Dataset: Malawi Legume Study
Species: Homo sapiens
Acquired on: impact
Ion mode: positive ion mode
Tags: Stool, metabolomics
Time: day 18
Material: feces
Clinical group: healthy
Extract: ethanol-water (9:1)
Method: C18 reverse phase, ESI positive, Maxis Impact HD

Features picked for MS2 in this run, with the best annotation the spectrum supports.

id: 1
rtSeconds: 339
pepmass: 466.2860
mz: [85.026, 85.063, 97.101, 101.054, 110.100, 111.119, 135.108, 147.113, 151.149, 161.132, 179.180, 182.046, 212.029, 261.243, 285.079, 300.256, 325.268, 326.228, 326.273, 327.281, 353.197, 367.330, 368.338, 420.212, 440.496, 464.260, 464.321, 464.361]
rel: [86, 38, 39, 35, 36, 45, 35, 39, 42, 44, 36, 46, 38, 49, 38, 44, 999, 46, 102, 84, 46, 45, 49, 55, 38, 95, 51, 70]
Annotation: No annotation.

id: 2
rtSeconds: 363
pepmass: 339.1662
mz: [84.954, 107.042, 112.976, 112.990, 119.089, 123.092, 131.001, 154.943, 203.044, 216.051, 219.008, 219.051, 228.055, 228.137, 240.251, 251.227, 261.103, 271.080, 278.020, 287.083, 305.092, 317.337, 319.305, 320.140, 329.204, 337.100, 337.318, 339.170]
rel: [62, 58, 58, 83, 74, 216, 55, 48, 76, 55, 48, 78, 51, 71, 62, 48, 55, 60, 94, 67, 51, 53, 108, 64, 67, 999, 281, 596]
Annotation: Unassigned.

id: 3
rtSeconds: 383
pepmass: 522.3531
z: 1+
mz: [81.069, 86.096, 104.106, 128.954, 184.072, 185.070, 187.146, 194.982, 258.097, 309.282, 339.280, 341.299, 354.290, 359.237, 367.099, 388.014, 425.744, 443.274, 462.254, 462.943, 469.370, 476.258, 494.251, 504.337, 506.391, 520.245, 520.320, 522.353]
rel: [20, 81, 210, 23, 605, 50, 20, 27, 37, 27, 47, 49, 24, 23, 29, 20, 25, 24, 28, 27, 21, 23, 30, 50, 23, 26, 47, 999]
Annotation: lysophosphatidylcholine; LPC 18:1; C26H52NO7P; [M+H]+.
Peak formulas, by exact mass: 86.096 C5H12N+; 522.353 C26H53NO7P+ (precursor)

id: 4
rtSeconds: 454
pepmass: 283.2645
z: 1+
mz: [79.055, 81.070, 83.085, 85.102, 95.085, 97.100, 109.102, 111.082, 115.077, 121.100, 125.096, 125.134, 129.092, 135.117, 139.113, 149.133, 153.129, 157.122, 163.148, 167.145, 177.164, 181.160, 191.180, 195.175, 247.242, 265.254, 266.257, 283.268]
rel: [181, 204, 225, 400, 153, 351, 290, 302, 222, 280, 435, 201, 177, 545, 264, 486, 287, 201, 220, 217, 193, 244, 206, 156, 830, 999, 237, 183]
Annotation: Ion formula C18H35O2+; adduct and structure open. (p = 1.00).
Peak formulas, by exact mass: 79.055 C6H7+; 81.070 C6H9+; 83.085 C6H11+; 85.102 C6H13+ (C12H22O2 lost); 95.085 C7H11+ (C11H24O2 lost); 97.100 C7H13+ (C11H22O2 lost); 109.102 C8H13+ (C10H22O2 lost); 111.082 C7H11O+ (C11H24O lost); 121.100 C9H13+ (C9H22O2 lost); 125.096 C8H13O+ (C10H22O lost); 125.134 C9H17+ (C9H18O2 lost); 129.092 C7H13O2+ (C11H22 lost); 135.117 C10H15+ (C8H20O2 lost); 139.113 C9H15O+ (C9H20O lost); 149.133 C11H17+ (C7H18O2 lost); 157.122 C9H17O2+ (C9H18 lost); 181.160 C12H21O+ (C6H14O lost); 195.175 C13H23O+ (C5H12O lost); 247.242 C18H31+ (2 H2O lost); 265.254 C18H33O+ (H2O lost)

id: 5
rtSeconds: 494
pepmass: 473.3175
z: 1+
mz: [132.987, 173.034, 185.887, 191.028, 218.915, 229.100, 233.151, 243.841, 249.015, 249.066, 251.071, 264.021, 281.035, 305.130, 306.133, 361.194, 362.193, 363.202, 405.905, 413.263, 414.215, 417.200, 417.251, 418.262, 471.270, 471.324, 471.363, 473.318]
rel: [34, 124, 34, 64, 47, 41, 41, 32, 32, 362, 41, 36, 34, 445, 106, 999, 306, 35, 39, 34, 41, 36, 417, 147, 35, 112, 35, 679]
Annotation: C29H46O3P+; most likely C29H45O3P as [M+H]+. No structure assigned. (p = 0.91).
Possible structures for C29H45O3P [M+H]+ (probability): CC(C)(C)c1ccc(OP(C)(=O)Oc2ccc(C(C)(C)C)cc2C(C)(C)C)c(C(C)(C)C)c1: 0.25; bis(2,4-ditert-butylphenyl) methyl phosphite, COP(Oc1ccc(C(C)(C)C)cc1C(C)(C)C)Oc1ccc(C(C)(C)C)cc1C(C)(C)C: 0.14; Cc1cc(C(C)(C)C)c(OP(O)Oc2ccc(C(C)(C)C)cc2C(C)(C)C)c(C(C)(C)C)c1: 0.11; not listed: 0.50
Peak formulas, by exact mass: 249.066 C13H14O3P+; 305.130 C17H22O3P+ (C12H24 lost); 361.194 C21H30O3P+ (C8H16 lost); 473.318 C29H46O3P+ (precursor)

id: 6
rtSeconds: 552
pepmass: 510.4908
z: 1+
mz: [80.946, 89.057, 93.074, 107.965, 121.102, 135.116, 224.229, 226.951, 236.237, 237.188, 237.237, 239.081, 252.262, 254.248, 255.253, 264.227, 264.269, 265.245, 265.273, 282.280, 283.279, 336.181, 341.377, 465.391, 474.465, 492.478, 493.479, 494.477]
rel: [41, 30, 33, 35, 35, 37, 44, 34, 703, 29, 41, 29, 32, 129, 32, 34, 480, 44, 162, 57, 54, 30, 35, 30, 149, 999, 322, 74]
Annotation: Fragments are those of a ceramide. Mass fits Cer 32:1;O2, C32H63NO3, as [M+H]+.
Peak formulas, by exact mass: 236.237 C16H30N+; 254.248 C16H32NO+; 264.269 C18H34N+; 282.280 C18H36NO+; 474.465 C32H60NO+ (2 H2O lost); 492.478 C32H62NO2+ (H2O lost)

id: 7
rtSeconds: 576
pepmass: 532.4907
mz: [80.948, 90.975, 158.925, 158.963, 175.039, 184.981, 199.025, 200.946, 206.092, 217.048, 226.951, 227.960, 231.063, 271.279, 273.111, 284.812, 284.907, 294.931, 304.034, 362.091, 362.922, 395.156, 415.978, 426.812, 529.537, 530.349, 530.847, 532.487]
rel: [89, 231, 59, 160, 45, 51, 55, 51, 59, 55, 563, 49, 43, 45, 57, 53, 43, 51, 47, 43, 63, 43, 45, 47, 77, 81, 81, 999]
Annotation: Unassigned.

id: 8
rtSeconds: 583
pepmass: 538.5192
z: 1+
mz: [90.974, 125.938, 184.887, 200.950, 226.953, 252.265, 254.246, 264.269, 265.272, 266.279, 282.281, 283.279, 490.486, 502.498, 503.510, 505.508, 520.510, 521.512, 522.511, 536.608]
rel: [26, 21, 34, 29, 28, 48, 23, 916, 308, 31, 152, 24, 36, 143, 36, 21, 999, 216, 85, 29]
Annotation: Head-group and chain ions give ceramide: Cer 18:1;O2/16:0, C34H67NO3, [M+H]+.
Peak formulas, by exact mass: 264.269 C18H34N+; 282.281 C18H36NO+; 502.498 C34H64NO+ (2 H2O lost); 520.510 C34H66NO2+ (H2O lost)
